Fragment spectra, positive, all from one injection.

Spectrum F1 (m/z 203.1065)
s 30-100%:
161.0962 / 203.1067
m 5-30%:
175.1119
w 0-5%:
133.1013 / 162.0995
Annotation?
The ion is C13H15O2+. Estimated probability 1.00. RT 18.6 min.
Assigned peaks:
161.0962 = C11H13O+
175.1119 = C12H15O+
203.1067 = C13H15O2+ (precursor)

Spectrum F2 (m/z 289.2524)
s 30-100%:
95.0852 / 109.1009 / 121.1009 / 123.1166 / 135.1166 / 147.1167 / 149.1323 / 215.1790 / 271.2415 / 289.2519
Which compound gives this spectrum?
Ion C20H33O+, likely [M+H]+ of C20H32O; structure open. Class: Prenol lipids. Estimated probability 0.70. RT 17.9 min.
Assigned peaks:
95.0852 = C7H11+
109.1009 = C8H13+
121.1009 = C9H13+
123.1166 = C9H15+
135.1166 = C10H15+
147.1167 = C11H15+
149.1323 = C11H17+
215.1790 = C16H23+
271.2415 = C20H31+
289.2519 = C20H33O+ (precursor)

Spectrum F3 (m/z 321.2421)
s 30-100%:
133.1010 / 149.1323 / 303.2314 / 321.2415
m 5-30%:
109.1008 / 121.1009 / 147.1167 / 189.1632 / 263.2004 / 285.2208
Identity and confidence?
The ion is C20H33O3+. Estimated probability 1.00. RT 17.9 min.
Assigned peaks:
109.1008 = C8H13+
121.1009 = C9H13+
133.1010 = C10H13+
147.1167 = C11H15+
149.1323 = C11H17+
189.1632 = C14H21+
263.2004 = C17H27O2+
285.2208 = C20H29O+
303.2314 = C20H31O2+
321.2415 = C20H33O3+ (precursor)

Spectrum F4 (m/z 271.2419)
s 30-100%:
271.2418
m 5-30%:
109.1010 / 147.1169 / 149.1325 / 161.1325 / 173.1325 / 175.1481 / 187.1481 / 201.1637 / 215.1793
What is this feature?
The ion is C20H31+. Estimated probability 1.00. RT 18.3 min.
Assigned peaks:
109.1010 = C8H13+
147.1169 = C11H15+
149.1325 = C11H17+
161.1325 = C12H17+
173.1325 = C13H17+
175.1481 = C13H19+
187.1481 = C14H19+
201.1637 = C15H21+
215.1793 = C16H23+
271.2418 = C20H31+ (precursor)

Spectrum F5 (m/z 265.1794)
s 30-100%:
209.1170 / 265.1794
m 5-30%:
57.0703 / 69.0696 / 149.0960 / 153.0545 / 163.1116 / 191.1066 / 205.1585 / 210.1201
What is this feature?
The ion is C16H25O3+. Estimated probability 0.99. RT 18.3 min.
Assigned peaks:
57.0703 = C4H9+
69.0696 = C5H9+
149.0960 = C10H13O+
153.0545 = C8H9O3+
163.1116 = C11H15O+
191.1066 = C12H15O2+
205.1585 = C14H21O+
209.1170 = C12H17O3+
265.1794 = C16H25O3+ (precursor)

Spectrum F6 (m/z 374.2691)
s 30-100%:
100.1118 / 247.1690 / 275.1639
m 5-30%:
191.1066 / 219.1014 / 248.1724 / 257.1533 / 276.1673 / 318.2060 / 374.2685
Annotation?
Ion C23H36NO3+, likely [M+H]+ of C23H35NO3; structure open. Estimated probability 0.88. RT 18.2 min.
Assigned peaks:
100.1118 = C6H14N+
191.1066 = C12H15O2+
219.1014 = C13H15O3+
247.1690 = C16H23O2+
257.1533 = C17H21O2+
275.1639 = C17H23O3+
318.2060 = C19H28NO3+
374.2685 = C23H36NO3+ (precursor)

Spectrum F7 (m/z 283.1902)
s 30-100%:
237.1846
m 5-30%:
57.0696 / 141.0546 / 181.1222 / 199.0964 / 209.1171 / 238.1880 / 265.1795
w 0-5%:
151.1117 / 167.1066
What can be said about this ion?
Ion C16H27O4+, likely [M+H]+ of C16H26O4; structure open. Estimated probability 0.99. RT 17.7 min.
Assigned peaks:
57.0696 = C4H9+
141.0546 = C7H9O3+
151.1117 = C10H15O+
167.1066 = C10H15O2+
181.1222 = C11H17O2+
199.0964 = C10H15O4+
209.1171 = C12H17O3+
237.1846 = C15H25O2+
265.1795 = C16H25O3+

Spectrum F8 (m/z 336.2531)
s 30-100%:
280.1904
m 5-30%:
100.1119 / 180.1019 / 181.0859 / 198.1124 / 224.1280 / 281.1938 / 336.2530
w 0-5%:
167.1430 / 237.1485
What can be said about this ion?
Ion C20H34NO3+, likely [M+H]+ of C20H33NO3; structure open. Estimated probability 0.97. RT 18.2 min.
Assigned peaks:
100.1119 = C6H14N+
180.1019 = C10H14NO2+
181.0859 = C10H13O3+
198.1124 = C10H16NO3+
224.1280 = C12H18NO3+
280.1904 = C16H26NO3+
336.2530 = C20H34NO3+ (precursor)

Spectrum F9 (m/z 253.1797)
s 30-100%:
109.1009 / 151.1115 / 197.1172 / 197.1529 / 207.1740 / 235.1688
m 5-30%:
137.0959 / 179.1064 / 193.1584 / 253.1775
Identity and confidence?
Ion C15H25O3+, likely [M+H]+ of C15H24O3; structure open. Estimated probability 0.95. RT 18.0 min.
Assigned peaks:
109.1009 = C8H13+
137.0959 = C9H13O+
151.1115 = C10H15O+
179.1064 = C11H15O2+
193.1584 = C13H21O+
197.1172 = C11H17O3+
197.1529 = C12H21O2+
207.1740 = C14H23O+
235.1688 = C15H23O2+
253.1775 = C15H25O3+ (precursor)

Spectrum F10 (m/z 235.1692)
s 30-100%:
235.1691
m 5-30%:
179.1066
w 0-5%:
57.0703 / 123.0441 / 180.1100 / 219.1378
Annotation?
[M+H]+ of C15H22O2: 3,5-Ditert-butyl-4-hydroxybenzaldehyde, CC(C)(C)c1cc(C=O)cc(C(C)(C)C)c1O. Estimated probability 0.91. RT 18.4 min.
Ranked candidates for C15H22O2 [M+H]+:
3,5-Ditert-butyl-4-hydroxybenzaldehyde, CC(C)(C)c1cc(C=O)cc(C(C)(C)C)c1O (91%)
3,5-Di-tert-butylsalicylaldehyde, CC(C)(C)c1cc(C=O)c(O)c(C(C)(C)C)c1 (5%)
other (4%)
Assigned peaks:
57.0703 = C4H9+
179.1066 = C11H15O2+
235.1691 = C15H23O2+ (precursor)

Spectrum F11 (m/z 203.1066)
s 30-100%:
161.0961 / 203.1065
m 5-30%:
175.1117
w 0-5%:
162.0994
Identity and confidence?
The ion is C13H15O2+. Estimated probability 1.00. RT 18.6 min.
Assigned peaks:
161.0961 = C11H13O+
175.1117 = C12H15O+
203.1065 = C13H15O2+ (precursor)

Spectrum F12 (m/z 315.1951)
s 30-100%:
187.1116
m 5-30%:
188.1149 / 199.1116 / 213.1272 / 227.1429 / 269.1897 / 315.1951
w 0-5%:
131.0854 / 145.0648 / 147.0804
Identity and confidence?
[M+H]+ of 1,4a-dimethyl-9-oxo-7-propan-2-yl-3,4,10,10a-tetrahydro-2H-phenanthrene-1-carboxylic acid (C20H26O3); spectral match. CC(C)c1ccc2c(c1)C(=O)CC1C(C)(C(=O)O)CCCC21C. RT 18.0 min.
Assigned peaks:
131.0854 = C10H11+
145.0648 = C10H9O+
147.0804 = C10H11O+
187.1116 = C13H15O+
199.1116 = C14H15O+
213.1272 = C15H17O+
227.1429 = C16H19O+
269.1897 = C19H25O+
315.1951 = C20H27O3+ (precursor)

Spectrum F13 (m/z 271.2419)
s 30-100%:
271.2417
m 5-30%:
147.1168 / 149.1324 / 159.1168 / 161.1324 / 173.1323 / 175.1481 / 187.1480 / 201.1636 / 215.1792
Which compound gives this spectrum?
The ion is C20H31+. Estimated probability 1.00. RT 17.8 min.
Assigned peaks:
147.1168 = C11H15+
149.1324 = C11H17+
159.1168 = C12H15+
161.1324 = C12H17+
173.1323 = C13H17+
175.1481 = C13H19+
187.1480 = C14H19+
201.1636 = C15H21+
215.1792 = C16H23+
271.2417 = C20H31+ (precursor)

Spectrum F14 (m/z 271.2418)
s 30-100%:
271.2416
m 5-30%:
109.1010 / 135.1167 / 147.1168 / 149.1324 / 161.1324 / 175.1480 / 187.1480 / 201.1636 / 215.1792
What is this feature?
The ion is C20H31+. Estimated probability 1.00. RT 17.9 min.
Assigned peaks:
109.1010 = C8H13+
135.1167 = C10H15+
147.1168 = C11H15+
149.1324 = C11H17+
161.1324 = C12H17+
175.1480 = C13H19+
187.1480 = C14H19+
201.1636 = C15H21+
215.1792 = C16H23+
271.2416 = C20H31+ (precursor)

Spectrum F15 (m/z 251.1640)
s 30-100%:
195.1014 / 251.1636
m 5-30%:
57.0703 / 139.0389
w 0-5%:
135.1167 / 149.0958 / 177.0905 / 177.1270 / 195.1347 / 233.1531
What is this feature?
The ion is C15H23O3+. Estimated probability 1.00. RT 18.0 min.
Assigned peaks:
57.0703 = C4H9+
139.0389 = C7H7O3+
195.1014 = C11H15O3+
251.1636 = C15H23O3+ (precursor)

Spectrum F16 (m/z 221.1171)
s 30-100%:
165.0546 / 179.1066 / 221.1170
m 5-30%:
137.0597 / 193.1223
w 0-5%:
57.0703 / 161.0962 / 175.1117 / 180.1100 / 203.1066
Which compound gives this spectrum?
The ion is C13H17O3+. Estimated probability 1.00. RT 18.6 min.
Assigned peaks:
137.0597 = C8H9O2+
161.0962 = C11H13O+
165.0546 = C9H9O3+
179.1066 = C11H15O2+
193.1223 = C12H17O2+
221.1170 = C13H17O3+ (precursor)

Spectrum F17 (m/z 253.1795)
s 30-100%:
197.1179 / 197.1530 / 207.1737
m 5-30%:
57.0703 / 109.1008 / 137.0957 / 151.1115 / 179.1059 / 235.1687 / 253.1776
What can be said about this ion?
Ion C15H25O3+, likely [M+H]+ of C15H24O3; structure open. Estimated probability 0.95. RT 18.0 min.
Assigned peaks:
57.0703 = C4H9+
109.1008 = C8H13+
137.0957 = C9H13O+
151.1115 = C10H15O+
179.1059 = C11H15O2+
197.1179 = C11H17O3+
197.1530 = C12H21O2+
207.1737 = C14H23O+
235.1687 = C15H23O2+
253.1776 = C15H25O3+ (precursor)

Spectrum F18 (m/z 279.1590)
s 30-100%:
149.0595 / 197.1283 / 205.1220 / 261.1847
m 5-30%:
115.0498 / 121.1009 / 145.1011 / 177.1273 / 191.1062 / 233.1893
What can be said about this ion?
Ion C16H23O4+, likely [M+H]+ of C16H22O4; structure open. Estimated probability 0.93. RT 18.0 min.
Ranked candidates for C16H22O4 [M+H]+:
Dibutyl phthalate, CCCCOC(=O)c1ccccc1C(=O)OCCCC (12%)
[propanoyloxy-(4-propan-2-ylphenyl)methyl] propanoate, CCC(=O)OC(OC(=O)CC)c1ccc(C(C)C)cc1 (4%)
other (84%)
Assigned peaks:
121.1009 = C9H13+
145.1011 = C11H13+
149.0595 = C9H9O2+
177.1273 = C12H17O+
191.1062 = C12H15O2+
205.1220 = C13H17O2+

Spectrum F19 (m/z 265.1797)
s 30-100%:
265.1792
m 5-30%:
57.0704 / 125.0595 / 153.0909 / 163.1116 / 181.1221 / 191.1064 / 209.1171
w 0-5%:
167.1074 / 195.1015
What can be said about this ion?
The ion is C16H25O3+. Estimated probability 1.00. RT 17.8 min.
Assigned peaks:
57.0704 = C4H9+
125.0595 = C7H9O2+
153.0909 = C9H13O2+
163.1116 = C11H15O+
167.1074 = C10H15O2+
181.1221 = C11H17O2+
191.1064 = C12H15O2+
195.1015 = C11H15O3+
209.1171 = C12H17O3+
265.1792 = C16H25O3+ (precursor)

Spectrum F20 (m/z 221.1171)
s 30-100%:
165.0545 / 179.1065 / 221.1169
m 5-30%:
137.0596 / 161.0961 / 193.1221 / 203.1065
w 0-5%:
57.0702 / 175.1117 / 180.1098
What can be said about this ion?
The ion is C13H17O3+. Estimated probability 1.00. RT 18.6 min.
Assigned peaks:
137.0596 = C8H9O2+
161.0961 = C11H13O+
165.0545 = C9H9O3+
175.1117 = C12H15O+
179.1065 = C11H15O2+
193.1221 = C12H17O2+
203.1065 = C13H15O2+
221.1169 = C13H17O3+ (precursor)

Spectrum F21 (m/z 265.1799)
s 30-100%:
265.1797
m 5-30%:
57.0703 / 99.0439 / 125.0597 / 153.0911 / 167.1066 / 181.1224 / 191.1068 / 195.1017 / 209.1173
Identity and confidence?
The ion is C16H25O3+. Estimated probability 1.00. RT 17.8 min.
Assigned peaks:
57.0703 = C4H9+
99.0439 = C5H7O2+
125.0597 = C7H9O2+
153.0911 = C9H13O2+
167.1066 = C10H15O2+
181.1224 = C11H17O2+
191.1068 = C12H15O2+
195.1017 = C11H15O3+
209.1173 = C12H17O3+
265.1797 = C16H25O3+ (precursor)

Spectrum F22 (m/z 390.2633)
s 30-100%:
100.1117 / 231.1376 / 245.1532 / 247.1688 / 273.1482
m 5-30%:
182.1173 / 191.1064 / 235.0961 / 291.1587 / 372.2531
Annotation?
Ion C23H36NO4+, likely [M+H]+ of C23H35NO4; structure open. Estimated probability 0.85. RT 18.0 min.
Assigned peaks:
100.1117 = C6H14N+
182.1173 = C10H16NO2+
191.1064 = C12H15O2+
231.1376 = C15H19O2+
235.0961 = C13H15O4+
245.1532 = C16H21O2+
247.1688 = C16H23O2+
273.1482 = C17H21O3+
291.1587 = C17H23O4+
372.2531 = C23H34NO3+

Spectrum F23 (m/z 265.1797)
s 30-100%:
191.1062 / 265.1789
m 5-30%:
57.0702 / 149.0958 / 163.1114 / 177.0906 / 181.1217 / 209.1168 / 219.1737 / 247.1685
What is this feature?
The ion is C16H25O3+. Estimated probability 0.98. RT 18.0 min.
Assigned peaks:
57.0702 = C4H9+
149.0958 = C10H13O+
163.1114 = C11H15O+
177.0906 = C11H13O2+
181.1217 = C11H17O2+
191.1062 = C12H15O2+
209.1168 = C12H17O3+
219.1737 = C15H23O+
247.1685 = C16H23O2+
265.1789 = C16H25O3+ (precursor)

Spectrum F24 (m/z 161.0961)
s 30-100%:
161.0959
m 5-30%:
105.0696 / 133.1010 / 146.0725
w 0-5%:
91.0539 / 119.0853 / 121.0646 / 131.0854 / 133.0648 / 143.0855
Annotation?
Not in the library, but it fragments like 4-Phenyl-3-buten-2-one (CC(=O)C=Cc1ccccc1) offset by +14.0157 = +CH2. Likely C11H12O, observed as [M+H]+. Likely change: one more CH2 (methylated form or homolog). Treat the relationship as a lead only. RT 18.6 min.
Assigned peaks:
91.0539 = C7H7+
105.0696 = C8H9+
119.0853 = C9H11+
121.0646 = C8H9O+
131.0854 = C10H11+
133.1010 = C10H13+
143.0855 = C11H11+
146.0725 = C10H10O+•
161.0959 = C11H13O+ (precursor)

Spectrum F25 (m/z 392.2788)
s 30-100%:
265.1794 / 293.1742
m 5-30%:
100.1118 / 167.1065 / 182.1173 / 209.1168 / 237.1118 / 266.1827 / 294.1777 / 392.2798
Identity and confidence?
The ion is C23H38NO4+. Estimated probability 0.94. RT 18.3 min.
Assigned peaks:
100.1118 = C6H14N+
167.1065 = C10H15O2+
182.1173 = C10H16NO2+
209.1168 = C12H17O3+
237.1118 = C13H17O4+
265.1794 = C16H25O3+
293.1742 = C17H25O4+
392.2798 = C23H38NO4+ (precursor)

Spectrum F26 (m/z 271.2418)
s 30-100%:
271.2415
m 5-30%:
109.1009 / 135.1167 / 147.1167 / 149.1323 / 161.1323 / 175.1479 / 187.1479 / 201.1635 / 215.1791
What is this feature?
The ion is C20H31+. Estimated probability 1.00. RT 17.9 min.
Assigned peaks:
109.1009 = C8H13+
135.1167 = C10H15+
147.1167 = C11H15+
149.1323 = C11H17+
161.1323 = C12H17+
175.1479 = C13H19+
187.1479 = C14H19+
201.1635 = C15H21+
215.1791 = C16H23+
271.2415 = C20H31+ (precursor)

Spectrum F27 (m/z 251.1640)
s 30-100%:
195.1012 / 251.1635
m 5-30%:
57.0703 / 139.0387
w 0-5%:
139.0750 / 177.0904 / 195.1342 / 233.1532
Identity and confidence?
The ion is C15H23O3+. Estimated probability 1.00. RT 18.1 min.
Assigned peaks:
57.0703 = C4H9+
139.0387 = C7H7O3+
195.1012 = C11H15O3+
251.1635 = C15H23O3+ (precursor)

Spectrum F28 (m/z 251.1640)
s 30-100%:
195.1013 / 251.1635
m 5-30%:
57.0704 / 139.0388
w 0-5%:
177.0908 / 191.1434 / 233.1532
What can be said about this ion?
The ion is C15H23O3+. Estimated probability 1.00. RT 17.7 min.
Assigned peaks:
57.0704 = C4H9+
139.0388 = C7H7O3+
195.1013 = C11H15O3+
251.1635 = C15H23O3+ (precursor)

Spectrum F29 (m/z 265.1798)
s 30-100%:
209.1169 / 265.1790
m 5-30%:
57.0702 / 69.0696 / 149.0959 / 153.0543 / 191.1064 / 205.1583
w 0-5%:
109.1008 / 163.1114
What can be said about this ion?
The ion is C16H25O3+. Estimated probability 0.99. RT 18.4 min.
Assigned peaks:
57.0702 = C4H9+
69.0696 = C5H9+
109.1008 = C8H13+
149.0959 = C10H13O+
153.0543 = C8H9O3+
163.1114 = C11H15O+
191.1064 = C12H15O2+
205.1583 = C14H21O+
209.1169 = C12H17O3+
265.1790 = C16H25O3+ (precursor)

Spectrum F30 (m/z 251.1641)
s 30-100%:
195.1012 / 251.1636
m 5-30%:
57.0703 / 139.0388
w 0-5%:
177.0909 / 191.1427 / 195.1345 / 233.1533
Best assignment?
The ion is C15H23O3+. Estimated probability 1.00. RT 17.8 min.
Assigned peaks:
57.0703 = C4H9+
139.0388 = C7H7O3+
195.1012 = C11H15O3+
251.1636 = C15H23O3+ (precursor)

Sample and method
Organism: Ostreopsis
Instrument: LTQ Orbitrap Elite
Extract: PPL solid phase extraction at pH 8
Material: culture supernatant
Title: Non-targted LC-MS/MS of Ostreopsis exometabolome from culture PPL extracts and PLTX standard
